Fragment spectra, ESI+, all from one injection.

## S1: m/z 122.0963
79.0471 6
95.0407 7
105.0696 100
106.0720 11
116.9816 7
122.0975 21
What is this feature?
The ion is C8H12N+. Likely class: Benzene and substituted derivatives. Estimated probability 1.00. Retention 6.2 min.
Peak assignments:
  m/z 105.0696 C8H9+ (NH3 lost)
  m/z 122.0975 precursor

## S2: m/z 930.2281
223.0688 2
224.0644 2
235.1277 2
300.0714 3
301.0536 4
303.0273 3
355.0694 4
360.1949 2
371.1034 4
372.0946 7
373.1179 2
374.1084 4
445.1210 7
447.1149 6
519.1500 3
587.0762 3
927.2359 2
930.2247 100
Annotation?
Unknown. Retention 7.0 min.

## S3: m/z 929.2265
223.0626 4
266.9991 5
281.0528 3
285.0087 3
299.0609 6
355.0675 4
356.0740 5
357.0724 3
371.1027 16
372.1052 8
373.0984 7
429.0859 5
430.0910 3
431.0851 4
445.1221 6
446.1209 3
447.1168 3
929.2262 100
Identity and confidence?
Unknown. Retention 7.2 min.

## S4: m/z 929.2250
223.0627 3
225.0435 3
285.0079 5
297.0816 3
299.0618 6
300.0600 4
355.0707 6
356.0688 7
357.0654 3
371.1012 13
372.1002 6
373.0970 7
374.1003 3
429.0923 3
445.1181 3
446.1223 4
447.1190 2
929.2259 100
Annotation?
No confident match or formula. Retention 7.2 min.

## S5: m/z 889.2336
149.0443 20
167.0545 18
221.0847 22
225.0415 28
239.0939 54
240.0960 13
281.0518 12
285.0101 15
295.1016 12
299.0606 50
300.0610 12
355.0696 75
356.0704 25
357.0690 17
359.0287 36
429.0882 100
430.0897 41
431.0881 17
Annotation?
Unassigned. Retention 7.3 min.

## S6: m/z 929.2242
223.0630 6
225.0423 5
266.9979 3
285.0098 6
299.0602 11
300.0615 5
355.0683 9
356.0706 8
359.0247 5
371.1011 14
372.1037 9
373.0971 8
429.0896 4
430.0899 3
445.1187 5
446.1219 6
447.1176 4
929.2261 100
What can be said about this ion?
Unknown. Retention 7.4 min.

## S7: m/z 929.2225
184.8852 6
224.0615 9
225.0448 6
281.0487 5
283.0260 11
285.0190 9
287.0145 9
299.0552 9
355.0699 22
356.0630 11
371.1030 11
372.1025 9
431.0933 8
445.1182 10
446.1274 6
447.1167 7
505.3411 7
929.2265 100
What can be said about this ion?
Unknown. Retention 7.7 min.

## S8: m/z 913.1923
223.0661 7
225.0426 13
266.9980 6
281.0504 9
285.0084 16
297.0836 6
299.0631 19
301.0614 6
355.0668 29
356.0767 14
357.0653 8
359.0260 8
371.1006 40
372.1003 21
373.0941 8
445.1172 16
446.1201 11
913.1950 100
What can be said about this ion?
No confident match or formula. Retention 7.7 min.

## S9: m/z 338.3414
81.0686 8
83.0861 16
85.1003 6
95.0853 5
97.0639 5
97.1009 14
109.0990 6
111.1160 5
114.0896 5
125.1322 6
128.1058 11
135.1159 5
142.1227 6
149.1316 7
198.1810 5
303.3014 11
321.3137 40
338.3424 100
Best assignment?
Likely formula C22H43NO ([M+H]+, ion C22H44NO+). Estimated probability 0.95. Retention 7.7 min.
Peak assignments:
  m/z 81.0686 C6H9+
  m/z 83.0861 C6H11+
  m/z 85.1003 C6H13+
  m/z 95.0853 C7H11+
  m/z 97.0639 C6H9O+
  m/z 97.1009 C7H13+
  m/z 111.1160 C8H15+
  m/z 125.1322 C9H17+
  m/z 128.1058 C7H14NO+
  m/z 135.1159 C10H15+
  m/z 142.1227 C8H16NO+
  m/z 149.1316 C11H17+
  m/z 321.3137 C22H41O+ (NH3 lost)
  m/z 338.3424 precursor

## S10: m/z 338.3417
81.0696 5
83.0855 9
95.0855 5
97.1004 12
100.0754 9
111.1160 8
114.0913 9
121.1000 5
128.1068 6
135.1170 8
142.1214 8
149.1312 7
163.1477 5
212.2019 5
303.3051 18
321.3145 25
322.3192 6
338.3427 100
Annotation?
Likely formula C22H43NO ([M+H]+, ion C22H44NO+). Likely class: Fatty Acyls. Estimated probability 0.97. Retention 7.7 min.
Peak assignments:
  m/z 81.0696 C6H9+
  m/z 83.0855 C6H11+
  m/z 95.0855 C7H11+
  m/z 97.1004 C7H13+
  m/z 100.0754 C5H10NO+
  m/z 111.1160 C8H15+
  m/z 114.0913 C6H12NO+
  m/z 121.1000 C9H13+
  m/z 128.1068 C7H14NO+
  m/z 135.1170 C10H15+
  m/z 142.1214 C8H16NO+
  m/z 149.1312 C11H17+
  m/z 163.1477 C12H19+
  m/z 212.2019 C13H26NO+
  m/z 303.3051 C22H39+ (H2O + NH3 lost)
  m/z 321.3145 C22H41O+ (NH3 lost)
  m/z 338.3427 precursor

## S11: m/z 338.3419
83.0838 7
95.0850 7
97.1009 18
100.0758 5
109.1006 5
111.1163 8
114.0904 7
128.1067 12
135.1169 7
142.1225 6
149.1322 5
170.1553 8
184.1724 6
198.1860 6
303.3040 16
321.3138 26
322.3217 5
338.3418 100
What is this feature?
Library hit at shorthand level: FA 22:1 amide | C22H43NO | [M+H]+. The chain is known only by its carbons and double bonds. Retention 7.7 min.
Peak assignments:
  m/z 95.0850 C7H11+
  m/z 97.1009 C7H13+
  m/z 100.0758 C5H10NO+
  m/z 109.1006 C8H13+
  m/z 111.1163 C8H15+
  m/z 114.0904 C6H12NO+
  m/z 128.1067 C7H14NO+
  m/z 135.1169 C10H15+
  m/z 142.1225 C8H16NO+
  m/z 149.1322 C11H17+
  m/z 198.1860 C12H24NO+
  m/z 303.3040 C22H39+ (H2O + NH3 lost)
  m/z 321.3138 C22H41O+ (NH3 lost)
  m/z 338.3418 precursor

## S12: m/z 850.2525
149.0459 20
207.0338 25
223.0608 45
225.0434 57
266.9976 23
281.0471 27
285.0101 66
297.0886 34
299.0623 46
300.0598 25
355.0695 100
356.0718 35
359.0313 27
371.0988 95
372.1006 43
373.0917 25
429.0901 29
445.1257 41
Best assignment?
No confident match or formula. Retention 8.1 min.

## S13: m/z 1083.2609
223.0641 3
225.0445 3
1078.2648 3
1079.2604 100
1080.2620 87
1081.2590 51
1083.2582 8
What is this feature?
Unassigned. Retention 8.7 min.

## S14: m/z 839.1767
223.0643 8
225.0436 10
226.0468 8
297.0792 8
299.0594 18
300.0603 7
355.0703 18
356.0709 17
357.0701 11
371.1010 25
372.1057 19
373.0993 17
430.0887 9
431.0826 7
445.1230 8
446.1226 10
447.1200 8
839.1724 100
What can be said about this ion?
Unassigned. Retention 8.8 min.

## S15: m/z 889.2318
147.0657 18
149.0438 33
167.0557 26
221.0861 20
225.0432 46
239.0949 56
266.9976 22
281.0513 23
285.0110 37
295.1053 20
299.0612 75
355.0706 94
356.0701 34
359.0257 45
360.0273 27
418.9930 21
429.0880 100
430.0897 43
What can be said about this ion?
Not annotated. Retention 8.8 min.

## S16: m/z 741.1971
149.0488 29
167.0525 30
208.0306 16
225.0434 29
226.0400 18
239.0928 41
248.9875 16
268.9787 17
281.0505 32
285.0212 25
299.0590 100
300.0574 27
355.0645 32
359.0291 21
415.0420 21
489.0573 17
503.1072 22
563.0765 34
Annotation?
Not annotated. Retention 9.0 min.

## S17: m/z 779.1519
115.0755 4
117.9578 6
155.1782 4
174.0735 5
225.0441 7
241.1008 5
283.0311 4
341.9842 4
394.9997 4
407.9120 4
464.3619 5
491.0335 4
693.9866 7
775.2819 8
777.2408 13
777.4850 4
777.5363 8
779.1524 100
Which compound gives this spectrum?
No confident match or formula. Retention 9.3 min.

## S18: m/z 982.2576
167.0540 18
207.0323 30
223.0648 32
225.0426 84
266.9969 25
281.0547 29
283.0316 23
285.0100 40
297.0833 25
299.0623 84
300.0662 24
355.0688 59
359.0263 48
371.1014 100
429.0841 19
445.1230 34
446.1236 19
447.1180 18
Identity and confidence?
No confident match or formula. Retention 9.4 min.

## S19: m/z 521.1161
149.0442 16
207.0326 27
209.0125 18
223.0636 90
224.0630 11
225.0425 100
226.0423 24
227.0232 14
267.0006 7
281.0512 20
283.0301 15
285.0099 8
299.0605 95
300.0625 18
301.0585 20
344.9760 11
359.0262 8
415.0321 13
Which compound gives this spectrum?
No confident match or formula. Retention 9.5 min.

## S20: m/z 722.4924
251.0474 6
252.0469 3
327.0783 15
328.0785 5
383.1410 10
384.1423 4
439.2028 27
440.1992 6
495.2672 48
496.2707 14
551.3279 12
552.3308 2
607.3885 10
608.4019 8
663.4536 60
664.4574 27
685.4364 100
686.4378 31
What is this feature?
No annotation. Retention 9.5 min.

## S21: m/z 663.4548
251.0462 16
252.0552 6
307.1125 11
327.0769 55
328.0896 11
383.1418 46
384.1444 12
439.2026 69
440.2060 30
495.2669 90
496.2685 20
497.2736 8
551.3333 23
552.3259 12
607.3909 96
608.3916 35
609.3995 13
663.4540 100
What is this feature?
Putatively Tris(2,4-di-tert-butylphenyl)phosphate (C42H63O4P, [M+H]+): CC(C)(C)c1cc(C(C)(C)C)ccc1OP(=O)(Oc1ccc(C(C)(C)C)cc1C(C)(C)C)Oc1ccc(C(C)(C)C)cc1C(C)(C)C. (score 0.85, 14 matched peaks) Possibly an in-source product of S20. Retention 9.5 min.
Peak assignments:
  m/z 327.0769 C18H16O4P+
  m/z 383.1418 C22H24O4P+
  m/z 439.2026 C26H32O4P+
  m/z 495.2669 C30H40O4P+
  m/z 607.3909 C38H56O4P+ (C4H8 lost)
  m/z 663.4540 precursor

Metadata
Source given for the study: Homo sapiens
MS platform: maXis
Study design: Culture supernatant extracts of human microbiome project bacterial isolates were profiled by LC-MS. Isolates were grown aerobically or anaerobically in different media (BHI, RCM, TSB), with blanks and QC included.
Strain: Fusobacterium sp. CM21
Setting: anaerobic
Method: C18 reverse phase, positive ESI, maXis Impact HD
Material: culture supernatant
Medium: tryptic soy broth
Extract: SPE, 100% methanol elution
Project: HMP cultures full set
